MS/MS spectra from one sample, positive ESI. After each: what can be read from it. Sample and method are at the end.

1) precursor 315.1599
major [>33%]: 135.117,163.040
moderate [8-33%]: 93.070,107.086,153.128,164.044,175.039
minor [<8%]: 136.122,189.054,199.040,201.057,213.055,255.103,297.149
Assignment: Composition C19H23O4+; not identified further. (p = 1.00). RT = 6.2 min.
Fragment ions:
93.070 C7H9+
107.086 C8H11+
135.117 C10H15+
153.128 C10H17O+
163.040 C9H7O3+
175.039 C10H7O3+
213.055 C13H9O3+
297.149 C19H21O3+ (loss of H2O)

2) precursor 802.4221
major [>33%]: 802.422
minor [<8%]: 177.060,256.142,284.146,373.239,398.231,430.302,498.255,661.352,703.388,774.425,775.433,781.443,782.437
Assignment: Likely formula C39H57N9O8 ([M+Na]+, ion C39H57N9NaO8+). Likely class: Carboxylic acids and derivatives. This ion alone may not settle the call. (p = 0.90). RT = 4.8 min.
Fragment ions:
256.142 C13H19N3NaO+
703.388 C35H52N8NaO6+ (loss of C4H5NO2)
774.425 C38H57N9NaO7+ (loss of CO)
802.422 C39H57N9NaO8+ (precursor)

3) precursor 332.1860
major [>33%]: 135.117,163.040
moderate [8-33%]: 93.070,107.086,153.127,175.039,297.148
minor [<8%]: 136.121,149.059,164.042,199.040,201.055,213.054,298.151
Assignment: Composition C19H26NO4+; not identified further. (p = 1.00). RT = 6.2 min.
Fragment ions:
93.070 C7H9+
107.086 C8H11+
135.117 C10H15+
149.059 C9H9O2+
153.127 C10H17O+
163.040 C9H7O3+
175.039 C10H7O3+
201.055 C12H9O3+
297.148 C19H21O3+ (loss of H2O + NH3)

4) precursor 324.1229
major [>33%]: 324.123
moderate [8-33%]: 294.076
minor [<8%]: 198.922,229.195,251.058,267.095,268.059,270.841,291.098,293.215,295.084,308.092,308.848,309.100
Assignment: Composition C19H18NO4+; not identified further. Likely class: Quinolines and derivatives. (p = 1.00). RT = 6.6 min.
Fragment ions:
294.076 C17H12NO4+ (loss of C2H6)
295.084 C17H13NO4+•
308.092 C18H14NO4+ (loss of CH4)
309.100 C18H15NO4+•
324.123 C19H18NO4+ (precursor)

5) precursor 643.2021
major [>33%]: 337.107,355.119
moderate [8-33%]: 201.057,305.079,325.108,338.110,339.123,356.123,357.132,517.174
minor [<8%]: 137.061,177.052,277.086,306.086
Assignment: Composition C32H35O14+; not identified further. Likely class: 2-arylbenzofuran flavonoids. (p = 0.98). RT = 3.3 min.
Fragment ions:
137.061 C8H9O2+
277.086 C18H13O3+
325.108 C19H17O5+
337.107 C20H17O5+
339.123 C20H19O5+
355.119 C20H19O6+
357.132 C20H21O6+

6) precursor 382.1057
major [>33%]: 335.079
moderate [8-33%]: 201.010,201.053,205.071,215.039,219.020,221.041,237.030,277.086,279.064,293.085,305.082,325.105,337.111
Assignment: Unassigned. RT = 3.4 min

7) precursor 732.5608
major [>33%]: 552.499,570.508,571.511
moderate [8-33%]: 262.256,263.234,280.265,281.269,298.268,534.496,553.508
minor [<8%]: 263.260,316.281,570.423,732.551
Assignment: Likely formula C40H77NO10 ([M+H]+, ion C40H78NO10+). Likely class: Sphingolipids. (p = 0.95). RT = 11.2 min.
Fragment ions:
280.265 C18H34NO+
552.499 C34H66NO4+
570.423 C28H60NO10+
570.508 C34H68NO5+

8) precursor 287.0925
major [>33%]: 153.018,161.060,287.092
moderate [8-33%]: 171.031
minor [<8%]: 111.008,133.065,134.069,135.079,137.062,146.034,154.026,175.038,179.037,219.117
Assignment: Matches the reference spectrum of isosakuranetin. Formula C16H14O5, ion [M+H]+, structure COc1ccc(C2CC(=O)c3c(O)cc(O)cc3O2)cc1. Stereochemistry is not determined. Belongs to Flavonoids. RT = 3.6 min.
Fragment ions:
133.065 C9H9O+
153.018 C7H5O4+
161.060 C10H9O2+
287.092 C16H15O5+ (precursor)

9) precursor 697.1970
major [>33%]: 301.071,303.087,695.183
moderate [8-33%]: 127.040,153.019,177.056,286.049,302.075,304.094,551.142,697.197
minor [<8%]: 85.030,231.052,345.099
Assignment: Likely formula C31H36O18 ([M+H]+, ion C31H37O18+). Likely class: Flavonoids. (p = 0.96). RT = 3.3 min.
Possible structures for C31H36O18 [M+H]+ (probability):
COc1ccc(C2CC(=O)c3c(O)cc(OC4OC(COC(=O)CC(=O)O)C(O)C(O)C4OC4OC(C)C(O)C(O)C4O)cc3O2)cc1O (in silico) (0.15)
COc1cc(C2CC(=O)c3c(O)cc(OC4OC(COC(=O)CC(=O)O)C(O)C(O)C4OC4OC(C)C(O)C(O)C4O)cc3O2)ccc1O (in silico) (0.04)
other (0.81)
Fragment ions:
127.040 C6H7O3+
153.019 C7H5O4+
301.071 C16H13O6+
303.087 C16H15O6+
304.094 C16H16O6+•
345.099 C18H17O7+
551.142 C25H27O14+
697.197 C31H37O18+ (precursor)

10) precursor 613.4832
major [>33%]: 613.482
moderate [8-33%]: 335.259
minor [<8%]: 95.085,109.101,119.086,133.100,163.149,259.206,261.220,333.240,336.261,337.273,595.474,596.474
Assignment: Likely formula C39H64O5 ([M+H]+, ion C39H65O5+). Likely class: Glycerolipids. (p = 0.93). RT = 11.2 min.
Fragment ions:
95.085 C7H11+
109.101 C8H13+
119.086 C9H11+
133.100 C10H13+
163.149 C12H19+
259.206 C18H27O+
335.259 C21H35O3+
337.273 C21H37O3+
595.474 C39H63O4+ (loss of H2O)
613.482 C39H65O5+ (precursor)

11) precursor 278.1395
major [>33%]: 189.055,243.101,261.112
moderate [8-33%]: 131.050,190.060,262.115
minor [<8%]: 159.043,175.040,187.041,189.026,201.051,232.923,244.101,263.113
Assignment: Composition C15H20NO4+; not identified further. Likely class: Coumarins and derivatives. (p = 1.00). RT = 4.4 min.
Fragment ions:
131.050 C9H7O+
189.055 C11H9O3+ (loss of C4H11NO)
243.101 C15H15O3+ (loss of H2O + NH3)
261.112 C15H17O4+ (loss of NH3)

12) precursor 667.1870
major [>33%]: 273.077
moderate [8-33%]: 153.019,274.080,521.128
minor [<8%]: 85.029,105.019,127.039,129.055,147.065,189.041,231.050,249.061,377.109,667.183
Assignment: Composition C30H35O17+; not identified further. Likely class: Flavonoids. (p = 1.00). RT = 3.1 min.
Fragment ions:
85.029 C4H5O2+
105.019 C3H5O4+
127.039 C6H7O3+
129.055 C6H9O3+
147.065 C6H11O4+
153.019 C7H5O4+
231.050 C9H11O7+
249.061 C9H13O8+
273.077 C15H13O5+
377.109 C15H21O11+
521.128 C24H25O13+
667.183 C30H35O17+ (precursor)

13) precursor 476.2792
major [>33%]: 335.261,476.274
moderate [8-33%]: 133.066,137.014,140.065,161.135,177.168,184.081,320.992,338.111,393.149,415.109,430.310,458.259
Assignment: Level 3: LPE 18:3 | C23H42NO7P | [M+H]+. Double-bond position and branching are not determined. RT = 6.5 min.
Fragment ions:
133.066 C9H9O+
476.274 C23H43NO7P+ (precursor)

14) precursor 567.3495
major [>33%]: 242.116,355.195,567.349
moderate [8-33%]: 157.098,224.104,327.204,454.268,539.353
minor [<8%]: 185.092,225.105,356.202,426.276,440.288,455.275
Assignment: Likely formula C27H46N6O7 ([M+H]+, ion C27H47N6O7+). Likely class: Carboxylic acids and derivatives. (p = 0.93). RT = 3.7 min.
Possible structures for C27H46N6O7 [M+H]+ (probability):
Cyclo(glycylleucylvalylleucylprolylseryl), CC(C)CC1N=C(O)C(C(C)C)N=C(O)C(CC(C)C)N=C(O)CN=C(O)C(CO)N=C(O)C2CCCN2C1=O (0.09)
CCC(C)C1NC(=O)CNC(=O)C(CO)NC(=O)C2CCCN2C(=O)C(C(C)CC)NC(=O)C(C(C)C)NC1=O (in silico) (0.06)
other (0.85)
Fragment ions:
157.098 C7H13N2O2+
185.092 C8H13N2O3+
224.104 C10H14N3O3+
355.195 C11H27N6O7+
426.276 C25H36N3O3+
440.288 C21H38N5O5+
539.353 C26H47N6O6+ (loss of CO)
567.349 C27H47N6O7+ (precursor)

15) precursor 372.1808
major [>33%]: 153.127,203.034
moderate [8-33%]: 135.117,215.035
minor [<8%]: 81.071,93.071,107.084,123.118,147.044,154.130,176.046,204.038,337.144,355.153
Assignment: Likely formula C21H22O5 ([M+NH4]+, ion C21H26NO5+). Likely class: Coumarins and derivatives. (p = 0.99). RT = 6.7 min.
Possible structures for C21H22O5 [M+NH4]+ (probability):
Epoxybergamottin, CC(=CCOc1c2ccoc2cc2oc(=O)ccc12)CCC1OC1(C)C (0.17)
other (0.83)
Fragment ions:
81.071 C6H9+
135.117 C10H15+
147.044 C9H7O2+
153.127 C10H17O+
203.034 C11H7O4+
337.144 C21H21O4+ (loss of H2O + NH3)

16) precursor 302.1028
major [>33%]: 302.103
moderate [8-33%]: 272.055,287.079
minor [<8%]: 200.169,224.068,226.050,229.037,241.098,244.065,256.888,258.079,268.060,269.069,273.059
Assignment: Composition C16H16NO5+; not identified further. Likely class: Quinolines and derivatives. (p = 1.00). RT = 5.0 min.
Possible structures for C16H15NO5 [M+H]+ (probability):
Citrusinine I, COc1cc(O)c2c(=O)c3cccc(O)c3n(C)c2c1OC (0.18)
Citpressine I, COc1cc(O)c2c(=O)c3ccc(O)c(OC)c3n(C)c2c1 (0.08)
1,5-dihydroxy-2,3-dimethoxy-10-methyl-9-acridone, COc1cc2c(c(O)c1OC)c(=O)c1cccc(O)c1n2C (0.07)
other (0.67)
Fragment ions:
226.050 C13H8NO3+ (loss of C3H8O2)
268.060 C15H10NO4+ (loss of CH6O)
269.069 C15H11NO4+•
272.055 C14H10NO5+ (loss of C2H6)
287.079 C15H13NO5+•
302.103 C16H16NO5+ (precursor)

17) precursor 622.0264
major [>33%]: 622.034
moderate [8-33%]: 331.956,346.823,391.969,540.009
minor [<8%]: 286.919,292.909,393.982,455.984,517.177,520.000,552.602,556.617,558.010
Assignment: No annotation. RT = 10.1 min

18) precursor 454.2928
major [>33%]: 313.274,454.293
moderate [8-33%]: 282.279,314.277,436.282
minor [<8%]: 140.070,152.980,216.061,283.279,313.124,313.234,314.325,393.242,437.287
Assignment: LPE 16:0, C21H44NO7P, [M+H]+; lysophosphatidylethanolamine by its class-specific fragments. The spectrum gives chain length, not branching or attachment site. RT = 7.2 min.
Fragment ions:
282.279 C18H36NO+
313.274 C19H37O3+
393.242 C19H38O6P+ (loss of C2H7NO)
436.282 C21H43NO6P+ (loss of H2O)
454.293 C21H45NO7P+ (precursor)

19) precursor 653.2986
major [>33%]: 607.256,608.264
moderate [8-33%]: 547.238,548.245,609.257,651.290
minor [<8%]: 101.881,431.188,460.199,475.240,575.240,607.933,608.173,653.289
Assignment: Likely formula C37H40N4O7 ([M+H]+, ion C37H41N4O7+). Likely class: Tetrapyrroles and derivatives. (p = 0.92). RT = 9.5 min.
Fragment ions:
475.240 C32H31N2O2+
547.238 C35H33NO5+•
548.245 C35H34NO5+
607.256 C35H35N4O6+ (loss of C2H6O)

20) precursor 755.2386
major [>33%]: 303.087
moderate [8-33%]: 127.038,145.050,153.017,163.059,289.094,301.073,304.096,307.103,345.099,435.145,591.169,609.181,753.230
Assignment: Level 3: C34H42O19 | [M+H]+ | COc1cc(C2CC(=O)c3c(O)cc(OC4OC(COC(=O)CC(C)(O)CC(=O)O)C(O)C(O)C4OC4OC(C)C(O)C(O)C4O)cc3O2)ccc1O or isomer. Belongs to Flavonoids. RT = 3.3 min.
Fragment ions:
127.038 C6H7O3+
145.050 C6H9O4+
163.059 C6H11O5+
303.087 C16H15O6+
307.103 C12H19O9+
345.099 C18H17O7+
435.145 C25H23O7+
591.169 C28H31O14+
609.181 C28H33O15+

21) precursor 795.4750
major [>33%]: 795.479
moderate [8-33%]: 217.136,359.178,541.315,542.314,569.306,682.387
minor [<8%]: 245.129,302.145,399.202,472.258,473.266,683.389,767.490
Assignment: [M+H]+ of C41H62N8O8; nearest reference CC(C)CC1NC(=O)CNC(=O)CNC(=O)C(Cc2ccccc2)NC(=O)C2CCCN2C(=O)C2CCCN2C(=O)C(CC(C)C)NC(=O)C(CC(C)C)NC1=O, or a close isomer. (Organic acids and derivatives / Carboxylic acids and derivatives). RT = 5.8 min.
Fragment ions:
359.178 C12H23N8O5+
682.387 C39H50N6O5+•
795.479 C41H63N8O8+ (precursor)

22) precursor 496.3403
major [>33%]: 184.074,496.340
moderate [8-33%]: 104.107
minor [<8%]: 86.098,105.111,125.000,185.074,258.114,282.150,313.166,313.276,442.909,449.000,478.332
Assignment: LPC 16:0, C24H50NO7P, [M+H]+; lysophosphatidylcholine by its class-specific fragments. RT = 7.3 min.
Fragment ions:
104.107 C5H14NO+
125.000 C2H6O4P+
184.074 C5H15NO4P+
478.332 C24H49NO6P+ (loss of H2O)
496.340 C24H51NO7P+ (precursor)

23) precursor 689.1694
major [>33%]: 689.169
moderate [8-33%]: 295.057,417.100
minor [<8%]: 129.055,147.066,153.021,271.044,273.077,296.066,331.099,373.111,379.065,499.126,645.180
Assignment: Likely formula C30H34O17 ([M+Na]+, ion C30H34NaO17+). Likely class: Flavonoids. (p = 0.96). RT = 3.1 min.
Possible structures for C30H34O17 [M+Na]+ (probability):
6''-O-Malonylnaringin, CC1OC(OC2C(Oc3cc(O)c4c(c3)OC(c3ccc(O)cc3)CC4=O)OC(COC(=O)CC(=O)O)C(O)C2O)C(O)C(O)C1O (0.44)
other (0.56)
Fragment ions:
129.055 C6H9O3+
147.066 C6H11O4+
271.044 C9H12NaO8+
273.077 C15H13O5+
295.057 C15H12NaO5+
296.066 C15H13NaO5+•
331.099 C12H20NaO9+
373.111 C14H22NaO10+
379.065 C15H16NaO10+
417.100 C15H22NaO12+
645.180 C29H34NaO15+ (loss of CO2)
689.169 C30H34NaO17+ (precursor)

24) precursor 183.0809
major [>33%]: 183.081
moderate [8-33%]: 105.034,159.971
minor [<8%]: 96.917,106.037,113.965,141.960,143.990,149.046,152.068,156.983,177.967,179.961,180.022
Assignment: C13H10O, seen as [M+H]+; assigned to Benzophenone, O=C(c1ccccc1)c1ccccc1. Likely class: Benzene and substituted derivatives. (p = 0.90). RT = 5.6 min.
Possible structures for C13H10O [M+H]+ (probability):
Benzophenone, O=C(c1ccccc1)c1ccccc1 (0.90)
other (0.10)
Fragment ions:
105.034 C7H5O+ benzoyl
183.081 C13H11O+ (precursor)

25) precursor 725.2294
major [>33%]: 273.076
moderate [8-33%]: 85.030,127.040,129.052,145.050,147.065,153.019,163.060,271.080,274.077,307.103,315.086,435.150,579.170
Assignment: Level 3: C33H40O18 | [M+H]+ | Melitidin or isomer | CC1OC(OC2C(Oc3cc(O)c4c(c3)OC(c3ccc(O)cc3)CC4=O)OC(COC(=O)CC(C)(O)CC(=O)O)C(O)C2O)C(O)C(O)C1O. (Flavonoids). RT = 3.1 min.
Fragment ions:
127.040 C6H7O3+
145.050 C6H9O4+
147.065 C6H11O4+
163.060 C6H11O5+
273.076 C15H13O5+
307.103 C12H19O9+
315.086 C17H15O6+
435.150 C18H27O12+

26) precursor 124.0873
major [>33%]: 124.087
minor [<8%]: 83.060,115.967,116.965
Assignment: Composition C6H10N3+; not identified further. (p = 0.98). RT = 10.9 min.
Fragment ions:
83.060 C4H7N2+ (loss of C2H3N)
124.087 C6H10N3+ (precursor)

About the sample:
Sample origin: Citrus sinensis
MS platform: maXis 4G
Preparation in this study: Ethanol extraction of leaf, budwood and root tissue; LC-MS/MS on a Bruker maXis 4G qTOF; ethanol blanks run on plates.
Setting: orchard grove
Health: Survivor
Strain: Ruby Red scion
Disease rating: 2
Material: Budwood
Genotype: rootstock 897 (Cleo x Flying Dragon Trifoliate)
Extract: ethanol
Title: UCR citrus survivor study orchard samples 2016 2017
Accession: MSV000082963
